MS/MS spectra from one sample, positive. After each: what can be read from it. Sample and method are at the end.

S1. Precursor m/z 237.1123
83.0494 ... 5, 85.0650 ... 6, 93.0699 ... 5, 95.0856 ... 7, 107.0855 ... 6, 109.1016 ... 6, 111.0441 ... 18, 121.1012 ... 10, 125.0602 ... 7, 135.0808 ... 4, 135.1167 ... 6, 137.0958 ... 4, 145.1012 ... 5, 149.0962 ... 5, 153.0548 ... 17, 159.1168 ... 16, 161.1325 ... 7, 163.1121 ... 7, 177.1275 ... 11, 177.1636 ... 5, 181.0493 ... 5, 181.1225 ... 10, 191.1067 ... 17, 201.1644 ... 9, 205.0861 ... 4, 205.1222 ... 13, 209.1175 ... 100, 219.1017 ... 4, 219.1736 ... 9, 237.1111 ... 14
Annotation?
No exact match. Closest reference: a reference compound, CC1=C2C3OC(=O)C(C)(O)C3CCC2(C)CCC1=O ([M+H]+ 265.1434), shifted by -28.0313 (-C2H4). (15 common, 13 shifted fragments) Likely C13H16O4, observed as [M+H]+. The link is tentative. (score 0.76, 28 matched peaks). tR 9.2 min.
Peak assignments: 83.0494 = C5H7O+; 85.0650 = C5H9O+; 93.0699 = C7H9+; 95.0856 = C7H11+; 107.0855 = C8H11+; 109.1016 = C8H13+; 111.0441 = C6H7O2+; 121.1012 = C9H13+; 125.0602 = C7H9O2+; 135.0808 = C9H11O+; 135.1167 = C10H15+; 137.0958 = C9H13O+; 145.1012 = C11H13+ (C2H4O4 lost); 149.0962 = C10H13O+ (C3H4O3 lost); 159.1168 = C12H15+ (CH2O4 lost); 163.1121 = C11H15O+ (C2H2O3 lost); 181.1225 = C11H17O2+ (C2O2 lost); 191.1067 = C12H15O2+ (CH2O2 lost); 209.1175 = C12H17O3+ (CO lost); 237.1111 = C13H17O4+ (precursor)

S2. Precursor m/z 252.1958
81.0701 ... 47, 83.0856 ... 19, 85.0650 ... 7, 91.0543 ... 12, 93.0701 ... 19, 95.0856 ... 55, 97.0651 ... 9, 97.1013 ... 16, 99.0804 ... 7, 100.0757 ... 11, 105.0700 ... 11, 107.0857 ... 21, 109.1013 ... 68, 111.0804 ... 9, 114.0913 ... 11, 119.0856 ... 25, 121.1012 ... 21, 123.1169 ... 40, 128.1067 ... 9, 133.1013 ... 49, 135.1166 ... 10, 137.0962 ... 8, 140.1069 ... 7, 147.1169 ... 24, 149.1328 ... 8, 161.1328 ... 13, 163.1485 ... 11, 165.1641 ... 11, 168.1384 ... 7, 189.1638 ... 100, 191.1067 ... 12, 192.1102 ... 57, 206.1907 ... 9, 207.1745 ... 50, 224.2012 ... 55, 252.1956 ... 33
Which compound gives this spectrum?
Ion formula C15H26NO2+; adduct and structure open. Estimated probability 0.97. tR 8.4 min.
Peak assignments: 81.0701 = C6H9+; 83.0856 = C6H11+; 85.0650 = C5H9O+; 91.0543 = C7H7+; 93.0701 = C7H9+; 95.0856 = C7H11+; 97.0651 = C6H9O+; 97.1013 = C7H13+; 99.0804 = C6H11O+; 100.0757 = C5H10NO+; 105.0700 = C8H9+; 107.0857 = C8H11+; 109.1013 = C8H13+; 111.0804 = C7H11O+; 114.0913 = C6H12NO+; 119.0856 = C9H11+; 121.1012 = C9H13+; 123.1169 = C9H15+; 128.1067 = C7H14NO+; 133.1013 = C10H13+; 135.1166 = C10H15+; 137.0962 = C9H13O+; 140.1069 = C8H14NO+; 147.1169 = C11H15+; 149.1328 = C11H17+; 161.1328 = C12H17+ (C3H9NO2 lost); 163.1485 = C12H19+ (C3H7NO2 lost); 165.1641 = C12H21+ (C3H5NO2 lost); 168.1384 = C10H18NO+ (C5H8O lost); 189.1638 = C14H21+ (CH5NO2 lost); 206.1907 = C14H24N+ (CH2O2 lost); 207.1745 = C14H23O+ (CH3NO lost); 224.2012 = C14H26NO+ (CO lost); 252.1956 = C15H26NO2+ (precursor)

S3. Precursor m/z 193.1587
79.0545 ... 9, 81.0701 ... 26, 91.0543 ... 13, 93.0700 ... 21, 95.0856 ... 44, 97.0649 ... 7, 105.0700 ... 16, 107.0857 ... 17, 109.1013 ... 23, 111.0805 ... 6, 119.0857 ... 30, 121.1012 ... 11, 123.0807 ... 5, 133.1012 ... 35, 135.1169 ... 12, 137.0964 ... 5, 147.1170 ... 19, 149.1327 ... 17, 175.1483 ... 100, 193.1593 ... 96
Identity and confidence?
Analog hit: FA 14:1 | [M+H-H2O]+ | delta -16.0313 | -CH4. (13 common, 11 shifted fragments) That gives C13H21O+. Treat the relationship as a lead only. tR 9.2 min.
Peak assignments: 79.0545 = C6H7+; 81.0701 = C6H9+; 91.0543 = C7H7+; 93.0700 = C7H9+; 95.0856 = C7H11+ (C6H10O lost); 97.0649 = C6H9O+ (C7H12 lost); 105.0700 = C8H9+ (C5H12O lost); 107.0857 = C8H11+ (C5H10O lost); 109.1013 = C8H13+ (C5H8O lost); 111.0805 = C7H11O+ (C6H10 lost); 119.0857 = C9H11+ (C4H10O lost); 121.1012 = C9H13+ (C4H8O lost); 123.0807 = C8H11O+ (C5H10 lost); 133.1012 = C10H13+ (C3H8O lost); 135.1169 = C10H15+ (C3H6O lost); 137.0964 = C9H13O+ (C4H8 lost); 147.1170 = C11H15+ (C2H6O lost); 149.1327 = C11H17+ (C2H4O lost); 175.1483 = C13H19+ (H2O lost); 193.1593 = C13H21O+ (precursor)

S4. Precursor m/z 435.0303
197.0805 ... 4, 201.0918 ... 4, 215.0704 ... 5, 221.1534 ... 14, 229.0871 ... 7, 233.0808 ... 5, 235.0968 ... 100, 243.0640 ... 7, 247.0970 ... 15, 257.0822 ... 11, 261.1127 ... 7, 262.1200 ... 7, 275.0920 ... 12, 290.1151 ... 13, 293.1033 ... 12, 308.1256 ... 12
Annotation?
Not annotated. tR 8.7 min.

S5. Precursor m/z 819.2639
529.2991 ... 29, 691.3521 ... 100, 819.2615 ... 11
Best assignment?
Unknown. tR 8.9 min.

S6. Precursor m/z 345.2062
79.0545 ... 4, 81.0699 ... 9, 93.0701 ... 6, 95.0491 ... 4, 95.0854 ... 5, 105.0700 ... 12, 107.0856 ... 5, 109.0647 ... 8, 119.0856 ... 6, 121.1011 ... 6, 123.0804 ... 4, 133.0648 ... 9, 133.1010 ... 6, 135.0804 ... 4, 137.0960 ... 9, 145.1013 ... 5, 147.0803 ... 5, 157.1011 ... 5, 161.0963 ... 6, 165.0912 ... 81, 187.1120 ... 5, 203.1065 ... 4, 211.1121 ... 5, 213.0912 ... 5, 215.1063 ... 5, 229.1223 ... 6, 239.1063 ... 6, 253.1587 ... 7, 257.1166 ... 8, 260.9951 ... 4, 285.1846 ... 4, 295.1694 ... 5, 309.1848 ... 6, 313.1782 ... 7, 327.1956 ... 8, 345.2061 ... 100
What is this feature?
Ion formula C21H29O4+; adduct and structure open. Estimated probability 1.00. tR 9.2 min.
Peak assignments: 79.0545 = C6H7+; 81.0699 = C6H9+; 93.0701 = C7H9+; 95.0491 = C6H7O+; 95.0854 = C7H11+; 105.0700 = C8H9+; 107.0856 = C8H11+; 109.0647 = C7H9O+; 119.0856 = C9H11+; 121.1011 = C9H13+; 123.0804 = C8H11O+; 133.0648 = C9H9O+; 133.1010 = C10H13+; 135.0804 = C9H11O+; 137.0960 = C9H13O+; 145.1013 = C11H13+; 147.0803 = C10H11O+; 157.1011 = C12H13+; 161.0963 = C11H13O+; 165.0912 = C10H13O2+; 187.1120 = C13H15O+; 203.1065 = C13H15O2+; 211.1121 = C15H15O+; 213.0912 = C14H13O2+; 215.1063 = C14H15O2+; 229.1223 = C15H17O2+; 253.1587 = C18H21O+ (C3H8O3 lost); 257.1166 = C16H17O3+ (C5H12O lost); 285.1846 = C19H25O2+ (C2H4O2 lost); 295.1694 = C20H23O2+ (CH6O2 lost); 309.1848 = C21H25O2+ (2 H2O lost); 327.1956 = C21H27O3+ (H2O lost); 345.2061 = C21H29O4+ (precursor)

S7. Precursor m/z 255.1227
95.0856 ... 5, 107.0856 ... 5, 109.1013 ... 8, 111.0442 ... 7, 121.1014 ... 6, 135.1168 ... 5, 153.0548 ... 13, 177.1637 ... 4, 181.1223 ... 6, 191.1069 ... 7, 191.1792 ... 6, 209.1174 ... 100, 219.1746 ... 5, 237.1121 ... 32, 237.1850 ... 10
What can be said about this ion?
Ion formula C13H19O5+; adduct and structure open. Estimated probability 1.00. tR 9.2 min.
Peak assignments: 95.0856 = C7H11+; 107.0856 = C8H11+; 109.1013 = C8H13+; 111.0442 = C6H7O2+; 121.1014 = C9H13+; 135.1168 = C10H15+; 153.0548 = C8H9O3+; 181.1223 = C11H17O2+ (C2H2O3 lost); 191.1069 = C12H15O2+ (CH2O2 + H2O lost); 209.1174 = C12H17O3+ (CH2O2 lost); 237.1121 = C13H17O4+ (H2O lost)

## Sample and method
Source given for the study: Ocean Environmental Samples
Mass spectrometer: Q Exactive
Method: Q Exactive LC-MS
Title: 220420 PlumesBlooms EnvMetabOrbi
